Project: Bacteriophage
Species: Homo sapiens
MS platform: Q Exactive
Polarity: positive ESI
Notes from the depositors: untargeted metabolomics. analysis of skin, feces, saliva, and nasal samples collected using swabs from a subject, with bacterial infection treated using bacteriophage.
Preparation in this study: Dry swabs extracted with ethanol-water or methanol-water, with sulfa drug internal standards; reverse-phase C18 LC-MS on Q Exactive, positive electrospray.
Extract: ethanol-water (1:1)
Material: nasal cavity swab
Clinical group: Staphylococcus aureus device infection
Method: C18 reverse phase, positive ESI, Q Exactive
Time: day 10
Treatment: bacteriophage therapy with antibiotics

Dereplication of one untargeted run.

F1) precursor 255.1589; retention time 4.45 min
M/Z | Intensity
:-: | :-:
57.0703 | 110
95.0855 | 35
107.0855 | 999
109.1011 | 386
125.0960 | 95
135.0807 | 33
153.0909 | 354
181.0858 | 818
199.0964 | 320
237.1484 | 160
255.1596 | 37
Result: Ion formula C14H23O4+; adduct and structure open.
Fragment ions: m/z 57.0703 C4H9+; m/z 107.0855 C8H11+; m/z 109.1011 C8H13+; m/z 125.0960 C8H13O+; m/z 153.0909 C9H13O2+; m/z 181.0858 C10H13O3+ loss of C4H10O; m/z 199.0964 C10H15O4+ loss of C4H8; m/z 237.1484 C14H21O3+ loss of H2O; m/z 255.1596 C14H23O4+ precursor

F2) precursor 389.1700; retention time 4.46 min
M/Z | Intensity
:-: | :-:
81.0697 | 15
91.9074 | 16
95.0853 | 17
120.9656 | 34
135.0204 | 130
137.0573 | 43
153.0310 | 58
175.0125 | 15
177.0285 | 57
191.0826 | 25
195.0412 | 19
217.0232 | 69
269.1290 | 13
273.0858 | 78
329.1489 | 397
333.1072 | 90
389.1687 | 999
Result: C16H31NaO7P+; most likely C16H31O7P as [M+Na]+. No structure assigned.
Fragment ions: m/z 95.0853 C7H11+; m/z 137.0573 C6H10NaO2+; m/z 177.0285 C4H11NaO4P+; m/z 217.0232 C6H11NaO5P+; m/z 273.0858 C10H19NaO5P+; m/z 329.1489 C14H27NaO5P+ loss of C2H4O2; m/z 333.1072 C12H23NaO7P+ loss of C4H8; m/z 389.1687 C16H31NaO7P+ precursor

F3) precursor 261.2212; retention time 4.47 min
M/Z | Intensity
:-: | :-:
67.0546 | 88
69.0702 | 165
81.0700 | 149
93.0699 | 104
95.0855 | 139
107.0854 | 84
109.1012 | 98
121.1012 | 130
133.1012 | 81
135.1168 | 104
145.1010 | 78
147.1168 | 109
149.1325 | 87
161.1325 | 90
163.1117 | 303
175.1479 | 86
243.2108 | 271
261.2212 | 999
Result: Ion formula C18H29O+; adduct and structure open.
Fragment ions: m/z 67.0546 C5H7+; m/z 69.0702 C5H9+; m/z 81.0700 C6H9+; m/z 93.0699 C7H9+; m/z 95.0855 C7H11+; m/z 107.0854 C8H11+; m/z 109.1012 C8H13+; m/z 121.1012 C9H13+; m/z 133.1012 C10H13+; m/z 135.1168 C10H15+; m/z 145.1010 C11H13+; m/z 147.1168 C11H15+; m/z 149.1325 C11H17+; m/z 161.1325 C12H17+; m/z 163.1117 C11H15O+ loss of C7H14; m/z 175.1479 C13H19+ loss of C5H10O; m/z 243.2108 C18H27+ loss of H2O; m/z 261.2212 C18H29O+ precursor

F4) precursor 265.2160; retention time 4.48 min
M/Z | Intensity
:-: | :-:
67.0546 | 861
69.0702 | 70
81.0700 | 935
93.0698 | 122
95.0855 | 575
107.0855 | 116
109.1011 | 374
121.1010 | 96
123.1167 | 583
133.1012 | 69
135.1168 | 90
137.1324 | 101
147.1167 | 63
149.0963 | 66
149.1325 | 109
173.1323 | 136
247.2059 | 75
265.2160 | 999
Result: Ion formula C17H29O2+; adduct and structure open.
Fragment ions: m/z 67.0546 C5H7+; m/z 69.0702 C5H9+; m/z 81.0700 C6H9+; m/z 93.0698 C7H9+; m/z 95.0855 C7H11+; m/z 107.0855 C8H11+; m/z 109.1011 C8H13+; m/z 121.1010 C9H13+; m/z 123.1167 C9H15+; m/z 133.1012 C10H13+; m/z 135.1168 C10H15+; m/z 137.1324 C10H17+; m/z 147.1167 C11H15+; m/z 149.0963 C10H13O+; m/z 149.1325 C11H17+; m/z 247.2059 C17H27O+ loss of H2O; m/z 265.2160 C17H29O2+ precursor

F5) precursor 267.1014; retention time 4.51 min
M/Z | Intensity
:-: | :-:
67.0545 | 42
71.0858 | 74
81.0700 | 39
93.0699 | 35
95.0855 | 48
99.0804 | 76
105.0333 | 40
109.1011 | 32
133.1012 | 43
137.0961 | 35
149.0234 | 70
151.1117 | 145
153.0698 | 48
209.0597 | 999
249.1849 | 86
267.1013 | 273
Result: Ion formula C17H15O3+; adduct and structure open.
Fragment ions: m/z 67.0545 C5H7+; m/z 105.0333 C7H5O+; m/z 149.0234 C8H5O3+; m/z 153.0698 C12H9+; m/z 209.0597 C14H9O2+ loss of C3H6O; m/z 267.1013 C17H15O3+ precursor

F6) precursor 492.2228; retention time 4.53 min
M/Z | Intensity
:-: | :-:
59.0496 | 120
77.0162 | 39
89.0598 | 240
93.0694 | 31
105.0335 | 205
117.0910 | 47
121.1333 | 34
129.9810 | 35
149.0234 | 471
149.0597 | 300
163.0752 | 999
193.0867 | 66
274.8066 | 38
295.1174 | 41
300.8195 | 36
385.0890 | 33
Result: C25H34NO9+; most likely C25H30O9 as [M+NH4]+. No structure assigned.
Fragment ions: m/z 59.0496 C3H7O+; m/z 89.0598 C4H9O2+; m/z 105.0335 C7H5O+; m/z 117.0910 C6H13O2+; m/z 149.0234 C8H5O3+; m/z 149.0597 C9H9O2+; m/z 163.0752 C10H11O2+; m/z 193.0867 C11H13O3+; m/z 295.1174 C15H19O6+

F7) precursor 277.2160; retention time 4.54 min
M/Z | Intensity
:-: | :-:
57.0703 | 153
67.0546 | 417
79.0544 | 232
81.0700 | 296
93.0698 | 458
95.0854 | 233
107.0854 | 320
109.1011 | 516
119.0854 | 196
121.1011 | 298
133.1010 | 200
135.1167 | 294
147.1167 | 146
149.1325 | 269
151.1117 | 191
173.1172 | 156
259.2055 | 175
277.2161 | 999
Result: Ion formula C18H29O2+; adduct and structure open.
Fragment ions: m/z 57.0703 C4H9+; m/z 67.0546 C5H7+; m/z 79.0544 C6H7+; m/z 81.0700 C6H9+; m/z 93.0698 C7H9+; m/z 95.0854 C7H11+; m/z 107.0854 C8H11+; m/z 109.1011 C8H13+; m/z 119.0854 C9H11+; m/z 121.1011 C9H13+; m/z 133.1010 C10H13+; m/z 135.1167 C10H15+; m/z 147.1167 C11H15+; m/z 149.1325 C11H17+; m/z 151.1117 C10H15O+; m/z 259.2055 C18H27O+ loss of H2O; m/z 277.2161 C18H29O2+ precursor

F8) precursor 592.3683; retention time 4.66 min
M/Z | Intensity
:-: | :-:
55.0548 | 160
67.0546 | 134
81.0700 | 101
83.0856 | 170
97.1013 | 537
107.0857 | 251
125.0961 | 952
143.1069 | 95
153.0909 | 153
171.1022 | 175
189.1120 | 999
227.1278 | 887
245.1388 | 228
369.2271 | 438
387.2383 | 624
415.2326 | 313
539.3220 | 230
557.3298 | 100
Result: C29H54NO11+; most likely C29H50O11 as [M+NH4]+. No structure assigned.
Fragment ions: m/z 55.0548 C4H7+; m/z 67.0546 C5H7+; m/z 81.0700 C6H9+; m/z 83.0856 C6H11+; m/z 97.1013 C7H13+; m/z 107.0857 C8H11+; m/z 125.0961 C8H13O+; m/z 143.1069 C8H15O2+; m/z 153.0909 C9H13O2+; m/z 171.1022 C9H15O3+; m/z 189.1120 C9H17O4+; m/z 227.1278 C12H19O4+; m/z 245.1388 C12H21O5+; m/z 369.2271 C20H33O6+; m/z 387.2383 C20H35O7+; m/z 415.2326 C21H35O8+; m/z 539.3220 C29H47O9+ loss of 2 H2O + NH3; m/z 557.3298 C29H49O10+ loss of H2O + NH3

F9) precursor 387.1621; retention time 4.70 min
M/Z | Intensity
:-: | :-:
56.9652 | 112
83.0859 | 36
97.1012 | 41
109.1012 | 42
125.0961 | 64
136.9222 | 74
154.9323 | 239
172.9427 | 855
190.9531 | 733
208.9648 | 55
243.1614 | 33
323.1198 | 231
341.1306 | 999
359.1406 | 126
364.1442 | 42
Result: No confident match or formula.

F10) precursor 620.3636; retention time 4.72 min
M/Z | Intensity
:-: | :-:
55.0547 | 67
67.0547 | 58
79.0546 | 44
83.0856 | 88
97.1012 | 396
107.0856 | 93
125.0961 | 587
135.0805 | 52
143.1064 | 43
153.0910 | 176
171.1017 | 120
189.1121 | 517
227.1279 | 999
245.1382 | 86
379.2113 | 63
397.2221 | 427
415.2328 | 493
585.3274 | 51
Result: Ion formula probably C30H54NO12+.
Fragment ions: m/z 55.0547 C4H7+; m/z 67.0547 C5H7+; m/z 79.0546 C6H7+; m/z 83.0856 C6H11+; m/z 97.1012 C7H13+; m/z 107.0856 C8H11+; m/z 125.0961 C8H13O+; m/z 135.0805 C9H11O+; m/z 143.1064 C8H15O2+; m/z 153.0910 C9H13O2+; m/z 171.1017 C9H15O3+; m/z 189.1121 C9H17O4+; m/z 227.1279 C12H19O4+; m/z 245.1382 C12H21O5+; m/z 397.2221 C21H33O7+; m/z 415.2328 C21H35O8+; m/z 585.3274 C30H49O11+ loss of H2O + NH3

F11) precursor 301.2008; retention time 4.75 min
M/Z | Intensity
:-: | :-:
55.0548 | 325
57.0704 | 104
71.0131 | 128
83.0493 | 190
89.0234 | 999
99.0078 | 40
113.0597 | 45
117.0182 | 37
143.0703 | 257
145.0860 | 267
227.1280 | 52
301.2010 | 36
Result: Ion formula C16H29O5+; adduct and structure open.
Fragment ions: m/z 55.0548 C4H7+; m/z 57.0704 C4H9+; m/z 71.0131 C3H3O2+; m/z 83.0493 C5H7O+; m/z 89.0234 C3H5O3+; m/z 99.0078 C4H3O3+; m/z 113.0597 C6H9O2+; m/z 143.0703 C7H11O3+; m/z 145.0860 C7H13O3+; m/z 227.1280 C12H19O4+ loss of C4H10O; m/z 301.2010 C16H29O5+ precursor
Possible structures for C16H28O5 [M+H]+ (probability): C=C(C)COC(CC(=O)OCCCC)C(=O)OCCCC (in silico): 0.07; C=CCCOC(CC(=O)OCCCC)C(=O)OCCCC (in silico): 0.03; other: 0.90

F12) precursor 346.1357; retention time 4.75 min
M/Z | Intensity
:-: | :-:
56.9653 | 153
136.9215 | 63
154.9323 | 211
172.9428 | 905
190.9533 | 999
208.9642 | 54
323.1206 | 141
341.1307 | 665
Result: No confident match or formula.

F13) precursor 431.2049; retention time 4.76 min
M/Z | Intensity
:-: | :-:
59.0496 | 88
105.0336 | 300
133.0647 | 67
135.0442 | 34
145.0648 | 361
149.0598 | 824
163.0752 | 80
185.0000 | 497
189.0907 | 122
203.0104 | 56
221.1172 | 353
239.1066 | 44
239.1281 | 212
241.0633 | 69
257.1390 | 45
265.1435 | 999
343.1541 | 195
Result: No annotation.

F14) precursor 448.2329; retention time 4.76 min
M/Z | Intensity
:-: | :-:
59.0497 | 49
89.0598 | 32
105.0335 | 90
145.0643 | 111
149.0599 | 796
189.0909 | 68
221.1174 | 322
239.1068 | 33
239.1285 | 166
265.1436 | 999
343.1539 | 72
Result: C24H34NO7+; most likely C24H30O7 as [M+NH4]+. No structure assigned.
Fragment ions: m/z 59.0497 C3H7O+; m/z 105.0335 C7H5O+; m/z 145.0643 C10H9O+; m/z 149.0599 C9H9O2+; m/z 189.0909 C12H13O2+; m/z 221.1174 C13H17O3+; m/z 239.1285 C13H19O4+; m/z 265.1436 C15H21O4+; m/z 343.1539 C20H23O5+

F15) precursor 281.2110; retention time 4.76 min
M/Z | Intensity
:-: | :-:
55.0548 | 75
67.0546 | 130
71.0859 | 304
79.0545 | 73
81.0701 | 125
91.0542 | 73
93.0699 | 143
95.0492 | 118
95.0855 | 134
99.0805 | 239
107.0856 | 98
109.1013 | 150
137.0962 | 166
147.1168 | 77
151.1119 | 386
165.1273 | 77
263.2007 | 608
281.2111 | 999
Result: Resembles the [M+H]+ spectrum of FA 18:2;O (m/z 297.2424); the precursor differs by -CH4. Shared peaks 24, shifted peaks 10. Formula C17H28O3, [M+H]+. The formula is firmer than the structure.
Fragment ions: m/z 55.0548 C4H7+; m/z 67.0546 C5H7+; m/z 71.0859 C5H11+; m/z 79.0545 C6H7+; m/z 81.0701 C6H9+; m/z 91.0542 C7H7+; m/z 93.0699 C7H9+; m/z 95.0492 C6H7O+; m/z 95.0855 C7H11+; m/z 99.0805 C6H11O+; m/z 107.0856 C8H11+; m/z 109.1013 C8H13+; m/z 137.0962 C9H13O+; m/z 147.1168 C11H15+; m/z 151.1119 C10H15O+; m/z 165.1273 C11H17O+; m/z 263.2007 C17H27O2+ loss of H2O; m/z 281.2111 C17H29O3+ precursor

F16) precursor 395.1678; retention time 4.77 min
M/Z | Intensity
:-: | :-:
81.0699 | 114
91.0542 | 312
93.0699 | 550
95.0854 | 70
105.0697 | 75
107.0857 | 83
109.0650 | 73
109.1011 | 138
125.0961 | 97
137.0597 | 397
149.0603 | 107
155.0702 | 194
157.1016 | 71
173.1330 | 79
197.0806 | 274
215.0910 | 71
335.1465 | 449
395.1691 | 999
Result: C18H28NaO8+; most likely C18H28O8 as [M+Na]+. No structure assigned.
Fragment ions: m/z 81.0699 C6H9+; m/z 91.0542 C7H7+; m/z 93.0699 C7H9+; m/z 95.0854 C7H11+; m/z 105.0697 C8H9+; m/z 107.0857 C8H11+; m/z 109.0650 C7H9O+; m/z 109.1011 C8H13+; m/z 125.0961 C8H13O+; m/z 137.0597 C8H9O2+; m/z 149.0603 C9H9O2+; m/z 155.0702 C8H11O3+; m/z 157.1016 C12H13+; m/z 173.1330 C13H17+; m/z 197.0806 C10H13O4+; m/z 215.0910 C10H15O5+; m/z 335.1465 C16H24NaO6+ loss of C2H4O2; m/z 395.1691 C18H28NaO8+ precursor

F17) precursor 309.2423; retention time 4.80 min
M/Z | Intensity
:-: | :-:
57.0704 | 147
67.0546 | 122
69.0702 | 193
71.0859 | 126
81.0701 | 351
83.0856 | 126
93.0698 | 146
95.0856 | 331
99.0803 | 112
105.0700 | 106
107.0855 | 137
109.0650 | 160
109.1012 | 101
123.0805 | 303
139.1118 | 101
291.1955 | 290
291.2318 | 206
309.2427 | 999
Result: Level 3: related to FA 18:3;O, with +CH2 (+14.0157 Da). (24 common, 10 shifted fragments) Formula C19H32O3, [M+H]+. The link is tentative.
Fragment ions: m/z 57.0704 C4H9+; m/z 67.0546 C5H7+; m/z 69.0702 C5H9+; m/z 71.0859 C5H11+; m/z 81.0701 C6H9+; m/z 83.0856 C6H11+; m/z 93.0698 C7H9+; m/z 95.0856 C7H11+; m/z 99.0803 C6H11O+; m/z 105.0700 C8H9+; m/z 107.0855 C8H11+; m/z 109.0650 C7H9O+; m/z 109.1012 C8H13+; m/z 123.0805 C8H11O+; m/z 139.1118 C9H15O+; m/z 291.2318 C19H31O2+ loss of H2O; m/z 309.2427 C19H33O3+ precursor

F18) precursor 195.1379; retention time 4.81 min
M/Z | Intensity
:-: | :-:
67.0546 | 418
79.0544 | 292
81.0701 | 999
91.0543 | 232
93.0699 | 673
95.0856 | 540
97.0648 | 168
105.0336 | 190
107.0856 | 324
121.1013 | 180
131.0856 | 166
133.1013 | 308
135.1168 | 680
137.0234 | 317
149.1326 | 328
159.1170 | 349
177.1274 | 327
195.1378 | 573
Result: Ion formula C12H19O2+; adduct and structure open.
Fragment ions: m/z 67.0546 C5H7+; m/z 79.0544 C6H7+; m/z 81.0701 C6H9+; m/z 91.0543 C7H7+; m/z 93.0699 C7H9+; m/z 95.0856 C7H11+; m/z 97.0648 C6H9O+ loss of C6H10O; m/z 105.0336 C7H5O+ loss of C5H14O; m/z 107.0856 C8H11+ loss of C4H8O2; m/z 121.1013 C9H13+ loss of C3H6O2; m/z 131.0856 C10H11+ loss of C2H8O2; m/z 133.1013 C10H13+ loss of C2H6O2; m/z 135.1168 C10H15+ loss of C2H4O2; m/z 149.1326 C11H17+ loss of CH2O2; m/z 159.1170 C12H15+ loss of 2 H2O; m/z 177.1274 C12H17O+ loss of H2O; m/z 195.1378 C12H19O2+ precursor

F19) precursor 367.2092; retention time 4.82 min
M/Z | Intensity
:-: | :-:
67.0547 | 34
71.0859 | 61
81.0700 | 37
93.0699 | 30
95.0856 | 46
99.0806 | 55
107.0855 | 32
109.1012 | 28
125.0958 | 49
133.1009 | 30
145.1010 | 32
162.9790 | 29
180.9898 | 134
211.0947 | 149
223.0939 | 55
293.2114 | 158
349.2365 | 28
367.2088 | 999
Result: C18H32NaO6+; most likely C18H32O6 as [M+Na]+. No structure assigned.
Fragment ions: m/z 67.0547 C5H7+; m/z 71.0859 C5H11+; m/z 81.0700 C6H9+; m/z 93.0699 C7H9+; m/z 95.0856 C7H11+; m/z 99.0806 C6H11O+; m/z 107.0855 C8H11+; m/z 109.1012 C8H13+; m/z 125.0958 C8H13O+; m/z 133.1009 C10H13+; m/z 145.1010 C11H13+; m/z 211.0947 C9H16NaO4+; m/z 223.0939 C10H16NaO4+; m/z 293.2114 C18H29O3+ loss of H3NaO3; m/z 367.2088 C18H32NaO6+ precursor

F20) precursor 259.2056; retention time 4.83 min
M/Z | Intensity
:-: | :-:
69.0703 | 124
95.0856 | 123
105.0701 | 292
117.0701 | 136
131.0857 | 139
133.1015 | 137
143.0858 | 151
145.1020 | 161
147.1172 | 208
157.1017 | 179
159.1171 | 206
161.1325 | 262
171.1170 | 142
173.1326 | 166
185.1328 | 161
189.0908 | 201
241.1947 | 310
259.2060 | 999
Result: Ion formula C18H27O+; adduct and structure open.
Fragment ions: m/z 69.0703 C5H9+; m/z 95.0856 C7H11+; m/z 105.0701 C8H9+; m/z 117.0701 C9H9+; m/z 131.0857 C10H11+; m/z 133.1015 C10H13+; m/z 143.0858 C11H11+; m/z 145.1020 C11H13+; m/z 147.1172 C11H15+; m/z 157.1017 C12H13+; m/z 159.1171 C12H15+; m/z 161.1325 C12H17+ loss of C6H10O; m/z 171.1170 C13H15+ loss of C5H12O; m/z 173.1326 C13H17+ loss of C5H10O; m/z 185.1328 C14H17+ loss of C4H10O; m/z 241.1947 C18H25+ loss of H2O; m/z 259.2060 C18H27O+ precursor

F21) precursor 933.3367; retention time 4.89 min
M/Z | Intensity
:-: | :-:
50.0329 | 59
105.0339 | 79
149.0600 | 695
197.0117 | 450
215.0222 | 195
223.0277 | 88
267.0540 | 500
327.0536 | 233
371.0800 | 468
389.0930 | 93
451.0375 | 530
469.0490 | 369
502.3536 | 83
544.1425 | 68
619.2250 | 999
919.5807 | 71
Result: No confident match or formula.

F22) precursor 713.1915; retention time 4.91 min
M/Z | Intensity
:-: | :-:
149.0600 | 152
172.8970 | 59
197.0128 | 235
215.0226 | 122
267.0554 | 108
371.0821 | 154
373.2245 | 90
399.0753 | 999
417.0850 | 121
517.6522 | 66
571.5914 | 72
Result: Unassigned.

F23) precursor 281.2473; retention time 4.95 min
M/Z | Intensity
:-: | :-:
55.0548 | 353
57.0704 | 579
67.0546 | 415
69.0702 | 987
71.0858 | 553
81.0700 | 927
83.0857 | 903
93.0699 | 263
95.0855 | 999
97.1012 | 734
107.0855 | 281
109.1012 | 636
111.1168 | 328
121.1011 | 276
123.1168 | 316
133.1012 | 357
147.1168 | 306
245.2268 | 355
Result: Ion formula C18H33O2+; adduct and structure open.
Fragment ions: m/z 55.0548 C4H7+; m/z 57.0704 C4H9+; m/z 67.0546 C5H7+; m/z 69.0702 C5H9+; m/z 71.0858 C5H11+; m/z 81.0700 C6H9+; m/z 83.0857 C6H11+; m/z 93.0699 C7H9+; m/z 95.0855 C7H11+; m/z 97.1012 C7H13+; m/z 107.0855 C8H11+; m/z 109.1012 C8H13+; m/z 111.1168 C8H15+; m/z 121.1011 C9H13+; m/z 123.1168 C9H15+; m/z 133.1012 C10H13+; m/z 147.1168 C11H15+; m/z 245.2268 C18H29+ loss of 2 H2O

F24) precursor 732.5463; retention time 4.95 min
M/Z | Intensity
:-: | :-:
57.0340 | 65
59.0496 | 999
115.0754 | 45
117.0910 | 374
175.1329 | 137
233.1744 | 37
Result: PPG (12), CC(O)COC(C)COC(C)COC(C)COC(C)COC(C)COC(C)COC(C)COC(C)COC(C)COC(C)COC(C)CO; C36H74O13, [M+NH4]+. No standard was run.
Fragment ions: m/z 57.0340 C3H5O+; m/z 59.0496 C3H7O+; m/z 115.0754 C6H11O2+; m/z 117.0910 C6H13O2+; m/z 175.1329 C9H19O3+
Possible structures for C36H74O13 [M+NH4]+ (probability): PPG (12), CC(O)COC(C)COC(C)COC(C)COC(C)COC(C)COC(C)COC(C)COC(C)COC(C)COC(C)COC(C)CO: 0.95; other: 0.05

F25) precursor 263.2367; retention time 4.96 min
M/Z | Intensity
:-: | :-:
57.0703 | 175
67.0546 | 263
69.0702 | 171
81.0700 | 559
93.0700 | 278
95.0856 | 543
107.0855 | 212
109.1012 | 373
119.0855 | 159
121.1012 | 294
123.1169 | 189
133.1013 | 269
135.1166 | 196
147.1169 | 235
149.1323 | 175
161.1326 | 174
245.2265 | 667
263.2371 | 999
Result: Ion formula C18H31O+; adduct and structure open. Class: Fatty Acyls.
Fragment ions: m/z 57.0703 C4H9+; m/z 67.0546 C5H7+; m/z 69.0702 C5H9+; m/z 81.0700 C6H9+; m/z 93.0700 C7H9+; m/z 95.0856 C7H11+; m/z 107.0855 C8H11+; m/z 109.1012 C8H13+; m/z 119.0855 C9H11+; m/z 121.1012 C9H13+; m/z 123.1169 C9H15+; m/z 133.1013 C10H13+; m/z 135.1166 C10H15+; m/z 147.1169 C11H15+; m/z 149.1323 C11H17+; m/z 161.1326 C12H17+; m/z 245.2265 C18H29+ loss of H2O; m/z 263.2371 C18H31O+ precursor

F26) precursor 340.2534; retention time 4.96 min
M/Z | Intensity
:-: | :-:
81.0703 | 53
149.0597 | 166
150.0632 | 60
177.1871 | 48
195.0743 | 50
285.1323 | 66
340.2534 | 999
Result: No confident match or formula.

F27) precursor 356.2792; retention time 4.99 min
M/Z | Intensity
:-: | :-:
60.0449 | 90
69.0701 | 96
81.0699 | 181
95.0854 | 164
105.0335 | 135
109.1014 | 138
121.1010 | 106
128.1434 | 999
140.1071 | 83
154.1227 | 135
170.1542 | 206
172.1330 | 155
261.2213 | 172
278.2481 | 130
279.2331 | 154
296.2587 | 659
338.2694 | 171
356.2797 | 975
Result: Ion formula C20H38NO4+; adduct and structure open.
Fragment ions: m/z 60.0449 C2H6NO+; m/z 69.0701 C5H9+; m/z 81.0699 C6H9+; m/z 95.0854 C7H11+; m/z 105.0335 C7H5O+; m/z 109.1014 C8H13+; m/z 121.1010 C9H13+; m/z 128.1434 C8H18N+; m/z 140.1071 C8H14NO+; m/z 154.1227 C9H16NO+; m/z 170.1542 C10H20NO+; m/z 172.1330 C9H18NO2+; m/z 261.2213 C18H29O+ loss of C2H9NO3; m/z 278.2481 C18H32NO+ loss of C2H6O3; m/z 296.2587 C18H34NO2+ loss of C2H4O2; m/z 338.2694 C20H36NO3+ loss of H2O; m/z 356.2797 C20H38NO4+ precursor

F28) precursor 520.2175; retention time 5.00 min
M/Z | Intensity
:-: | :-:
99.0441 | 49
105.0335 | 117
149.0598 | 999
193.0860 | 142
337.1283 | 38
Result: C26H34NO10+; most likely C26H30O10 as [M+NH4]+. No structure assigned.
Fragment ions: m/z 99.0441 C5H7O2+; m/z 105.0335 C7H5O+; m/z 149.0598 C9H9O2+; m/z 193.0860 C11H13O3+
Possible structures for C26H30O10 [M+NH4]+ (probability): O=C(CCC(=O)OCCOCCOC(=O)c1ccccc1)OCCOCCOC(=O)c1ccccc1 (in silico): 0.23; other: 0.77

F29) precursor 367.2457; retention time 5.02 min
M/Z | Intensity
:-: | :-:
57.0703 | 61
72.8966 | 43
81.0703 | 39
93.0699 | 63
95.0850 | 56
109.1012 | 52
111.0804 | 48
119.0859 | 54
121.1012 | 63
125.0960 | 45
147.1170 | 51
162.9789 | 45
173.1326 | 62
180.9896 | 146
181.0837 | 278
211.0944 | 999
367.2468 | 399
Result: C19H36NaO5+; most likely C19H36O5 as [M+Na]+. No structure assigned.
Fragment ions: m/z 57.0703 C4H9+; m/z 93.0699 C7H9+; m/z 95.0850 C7H11+; m/z 109.1012 C8H13+; m/z 111.0804 C7H11O+; m/z 119.0859 C9H11+; m/z 121.1012 C9H13+; m/z 125.0960 C8H13O+; m/z 147.1170 C11H15+; m/z 173.1326 C13H17+; m/z 181.0837 C8H14NaO3+; m/z 211.0944 C9H16NaO4+; m/z 367.2468 C19H36NaO5+ precursor
Possible structures for C19H36O5 [M+Na]+ (probability): bempedoic acid, CC(C)(CCCCCC(O)CCCCCC(C)(C)C(=O)O)C(=O)O: 0.14; CCCCCCCCCC1OOC(CCCCCCCC(=O)O)O1 (in silico): 0.10; other: 0.76
